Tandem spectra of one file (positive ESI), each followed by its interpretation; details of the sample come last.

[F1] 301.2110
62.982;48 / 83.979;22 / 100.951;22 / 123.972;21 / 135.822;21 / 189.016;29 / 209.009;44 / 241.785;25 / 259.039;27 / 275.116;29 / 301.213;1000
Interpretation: No confident match or formula. tR 1338 s.

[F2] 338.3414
57.070;620 C4H9+ / 69.070;751 C5H9+ / 71.086;553 C5H11+ / 81.070;573 C6H9+ / 83.086;1000 C6H11+ / 85.101;358 C6H13+ / 95.086;603 C7H11+ / 97.101;975 C7H13+ / 100.076;351 C5H10NO+ / 109.101;454 C8H13+ / 111.117;567 C8H15+ / 114.092;347 C6H12NO+ / 121.101;381 C9H13+ / 123.117;283 C9H15+ / 135.117;535 C10H15+ / 149.133;362 C11H17+ (loss of C11H27NO) / 303.305;398 C22H39+ (loss of H2O + NH3) / 338.342;731 C22H44NO+ precursor
Interpretation: FA 22:1 amide, C22H43NO, [M+H]+ (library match). Double-bond position and branching are not determined. tR 1346 s.

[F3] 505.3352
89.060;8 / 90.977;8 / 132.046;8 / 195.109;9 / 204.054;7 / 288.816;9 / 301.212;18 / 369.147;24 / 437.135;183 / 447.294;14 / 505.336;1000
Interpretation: Unassigned. tR 1355 s.

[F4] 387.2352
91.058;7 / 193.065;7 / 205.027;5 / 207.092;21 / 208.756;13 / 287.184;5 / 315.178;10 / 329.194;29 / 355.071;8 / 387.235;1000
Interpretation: No confident match or formula. tR 1365 s.

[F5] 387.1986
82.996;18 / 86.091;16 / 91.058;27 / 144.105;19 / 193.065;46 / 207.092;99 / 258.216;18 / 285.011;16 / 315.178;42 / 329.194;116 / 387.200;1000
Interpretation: Unassigned. tR 1347 s.

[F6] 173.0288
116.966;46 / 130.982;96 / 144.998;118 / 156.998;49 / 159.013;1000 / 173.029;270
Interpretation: Unassigned. tR 1335 s.

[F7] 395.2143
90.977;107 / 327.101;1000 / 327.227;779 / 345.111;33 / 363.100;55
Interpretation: No confident match or formula. tR 1343 s.

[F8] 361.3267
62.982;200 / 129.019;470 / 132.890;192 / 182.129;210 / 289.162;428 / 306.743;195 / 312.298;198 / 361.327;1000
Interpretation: Unknown. tR 1360 s.

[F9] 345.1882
142.939;13 / 273.168;324 C12H26NaO5+ (loss of C3H4O2) / 345.188;1000 C15H30NaO7+ precursor
Interpretation: Ion C15H30NaO7+, likely [M+Na]+ of C15H30O7; structure open. tR 1365 s.
Candidates for C15H30O7 [M+Na]+, with the chance of each: CCCCOCCOCCOCCOCCOCCC(=O)O 50% | CC(O)COC(C)COC(C)COC(C)COCCC(=O)O 4% | not listed 46%

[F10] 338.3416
57.070;680 C4H9+ / 69.070;802 C5H9+ / 71.086;503 C5H11+ / 81.070;507 C6H9+ / 83.086;1000 C6H11+ / 85.101;303 C6H13+ / 95.086;597 C7H11+ / 97.101;996 C7H13+ / 100.076;326 C5H10NO+ / 109.101;440 C8H13+ / 111.117;541 C8H15+ / 114.092;377 C6H12NO+ / 121.101;379 C9H13+ / 135.117;501 C10H15+ / 149.133;412 C11H17+ (loss of C11H27NO) / 303.305;394 C22H39+ (loss of H2O + NH3) / 321.316;288 C22H41O+ (loss of NH3) / 338.342;885 C22H44NO+ precursor
Interpretation: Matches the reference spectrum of FA 22:1 amide: C22H43NO, ion [M+H]+. tR 1356 s.

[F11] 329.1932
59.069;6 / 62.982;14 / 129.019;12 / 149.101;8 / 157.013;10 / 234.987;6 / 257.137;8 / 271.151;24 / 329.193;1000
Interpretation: Not annotated. tR 1373 s.

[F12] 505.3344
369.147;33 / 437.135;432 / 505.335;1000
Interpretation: No annotation. tR 1331 s.

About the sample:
Mass spectrometer: Q Exactive HF
Study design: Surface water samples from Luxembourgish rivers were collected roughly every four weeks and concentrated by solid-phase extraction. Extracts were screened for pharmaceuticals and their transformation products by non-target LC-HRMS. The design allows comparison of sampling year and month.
This injection: extract: solid-phase extraction (HLB disk), acetonitrile/water 10:90; material: river surface water; method: LC-HRMS Q Exactive HF, positive mode; setting: river, Luxembourg monitoring
Study: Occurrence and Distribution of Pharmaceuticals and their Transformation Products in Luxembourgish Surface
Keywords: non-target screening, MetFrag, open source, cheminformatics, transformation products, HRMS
